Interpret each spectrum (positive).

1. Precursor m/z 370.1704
- very strong (above 60% of base peak): 127.0390 [C6H7O3+]	103.0393 [C4H7O3+]	85.0290 [C4H5O2+]
- strong (25-60%): 163.0601 [C6H11O5+]	145.0495 [C6H9O4+]	99.0445 [C5H7O2+]
- medium (5-25%): 343.3640	335.0504	307.1013 [C12H19O9+]	293.1182	208.0964 [C11H14NO3+]	114.1211	97.0287 [C5H5O2+]	81.0342 [C5H5O+]	69.0342 [C4H5O+]	53.0395 [C4H5+]
Result: Ion C14H28NO10+, likely [M+NH4]+ of C14H24O10; structure open. CE 27.5.
Possible structures for C14H24O10 [M+NH4]+ (probability): 0.23 CCOC1OC(COC(=O)CC(C)(O)CC(=O)O)C(O)C(O)C1O; 0.07 CCOC1OC(CO)C(OC(=O)CC(C)(O)CC(=O)O)C(O)C1O; 0.70 none of these

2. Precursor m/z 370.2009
- very strong (above 60% of base peak): 294.1245 [C19H18O3+•]	58.0659 [C3H8N+]
- strong (25-60%): 370.2017 [C22H28NO4+ (precursor)]	325.1429 [C20H21O4+]	310.1194 [C19H18O4+•]	295.0960	279.1011
- medium (5-25%): 327.1221	302.1017	295.1284	267.1005	251.1066 [C17H15O2+]	236.0827 [C16H12O2+•]	223.1116 [C16H15O+]	220.0879	180.0652 [C9H10NO3+]
- weak (below 5%): 338.1245	326.1465	320.1124	311.1232	296.1013	281.0806	280.1043	263.1057	249.0909	235.0747	233.0954	219.0798
Result: Composition C22H28NO4+; not identified further. CE 27.5.
Possible structures (probability): 0.07 COc1cc2ccc3c(CCN(C)C)cc(OC)c(OC)c3c2cc1OC as [M+H]+; 0.06 N-Methylglaucine, COc1cc2c(cc1OC)-c1c(OC)c(OC)cc3c1C(C2)[N+](C)(C)CC3 as [M]+; 0.04 O,O'-Dimethylmagnoflorine, COc1ccc2c(c1OC)-c1c(OC)c(OC)cc3c1C(C2)[N+](C)(C)CC3 as [M]+; 0.83 none of these

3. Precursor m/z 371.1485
- very strong (above 60% of base peak): 325.1429 [C20H21O4+]	312.1350 [C19H20O4+•]	294.1246 [C19H18O3+•]
- strong (25-60%): 339.1221 [C20H19O5+]	311.1264	310.1194 [C19H18O4+•]	297.1118 [C18H17O4+]	295.0960 [C18H15O4+]	279.1011 [C18H15O3+]	269.1169 [C17H17O3+]
- medium (5-25%): 371.1483 [C21H23O6+ (precursor)]	326.1468	296.1024	295.1281	293.1167 [C19H17O3+]	280.0726	267.1013 [C17H15O3+]	266.0930 [C17H14O3+•]	265.0855 [C17H13O3+]	254.0932 [C16H14O3+•]	252.0777	251.1064 [C17H15O2+]	249.0907 [C17H13O2+]	237.0904 [C16H13O2+]	236.0828 [C16H12O2+•]	235.0752 [C16H11O2+]	220.0880	58.0659
Result: Composition C21H23O6+; not identified further. CE 27.5.

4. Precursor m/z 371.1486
- very strong (above 60% of base peak): 339.1222 [C20H19O5+]
- strong (25-60%): 371.1486 [C21H23O6+ (precursor)]
- medium (5-25%): 340.1270	321.1119 [C20H17O4+]	311.1262	296.1035 [C18H16O4+•]	295.1278	295.0954	293.1163 [C19H17O3+]	281.0807 [C17H13O4+]	280.0723 [C17H12O4+•]	277.0857 [C18H13O3+]	266.0931 [C17H14O3+•]	265.0853 [C17H13O3+]	252.0777 [C16H12O3+•]	249.0906 [C17H13O2+]	236.0827	235.0747 [C16H11O2+]	234.0671	222.0672
- weak (below 5%): 264.0780	251.0701 [C16H11O3+]	250.0974	250.0625	237.0903 [C16H13O2+]	207.0807	194.0728	58.0660
Result: Ion C21H23O6+, likely [M+H]+ of C21H22O6; structure open. CE 27.5.

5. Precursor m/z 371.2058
- very strong (above 60% of base peak): 191.1428 [C13H19O+]
- strong (25-60%): 147.1166 [C11H15+]
- medium (5-25%): 371.2061 [C19H31O7+ (precursor)]	356.1472	339.1238	328.1255	326.1463	311.1236	296.1003	295.1279	282.0834	280.1050	209.1533 [C13H21O2+]	192.1467	173.1327 [C13H17+]	149.1322 [C11H17+]	137.0595 [C8H9O2+]	135.0802 [C9H11O+]	133.1012 [C10H13+]	121.1013 [C9H13+]	121.0649 [C8H9O+]	107.0859 [C8H11+]	105.0701 [C8H9+]	95.0858 [C7H11+]	93.0703 [C7H9+]	81.0705 [C6H9+]	69.0706 [C5H9+]	58.0659
Result: Ion C19H31O7+, likely [M+H]+ of C19H30O7; structure open. CE 27.5.

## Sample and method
Source given for the study: Aconitum carmichaelii
MS platform: Q Exactive
Study: Reference metabolome of Aconitum carmichaelii, several tissues, redundant spectra removed
